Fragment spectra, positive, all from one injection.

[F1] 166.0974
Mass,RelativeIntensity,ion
80.9478,66,
83.0605,52,C4H7N2+ (loss of C4H5NO)
84.9596,72,
87.0440,97,
107.0604,160,C6H7N2+ (loss of C2H5NO)
124.0869,999,C6H10N3+ (loss of C2H2O)
125.0707,115,C6H9N2O+ (loss of C2H3N)
125.0820,73,
148.0867,165,C8H10N3+ (loss of H2O)
166.0973,359,C8H12N3O+ (precursor)
-> Ion C8H12N3O+, likely [M+H]+ of C8H11N3O; structure open. (p = 0.86). Retention 533 s.
Structure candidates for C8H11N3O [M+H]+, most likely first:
  N-(2,5-dimethylpyrimidin-4-yl)acetamide, CC(=O)Nc1nc(C)ncc1C (in silico) 9%
  CC(=O)Nc1cnc(C)nc1C (in silico) 4%
  CC(=O)Nc1nc(C)cnc1C (in silico) 4%
  other 83%

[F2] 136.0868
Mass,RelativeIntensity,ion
59.9908,46,
66.0985,42,
68.0496,40,C4H6N+ (loss of C3H4N2)
91.0539,67,
94.0652,527,C6H8N+ (loss of CH2N2)
95.0601,242,C5H7N2+ (loss of C2H3N)
109.0758,294,C6H9N2+ (loss of HCN)
119.0598,65,C7H7N2+ (loss of NH3)
136.0868,999,C7H10N3+ (precursor)
-> Ion formula C7H10N3+; adduct and structure open. (p = 1.00). Retention 534 s.

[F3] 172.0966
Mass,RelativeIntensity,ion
72.0446,110,C3H6NO+ (loss of C5H8O2)
86.0600,42,C4H8NO+ (loss of C4H6O2)
87.0440,999,C4H7O2+ (loss of C4H7NO)
89.0709,165,
130.0610,75,
130.1587,39,
149.9405,33,
172.0973,216,C8H14NO3+ (precursor)
-> Ion formula C8H14NO3+; adduct and structure open. (p = 0.91). Retention 534 s.

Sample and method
Mass spectrometer: Q Exactive
Run type: blank
Study: SEED - Fpr1
Tags: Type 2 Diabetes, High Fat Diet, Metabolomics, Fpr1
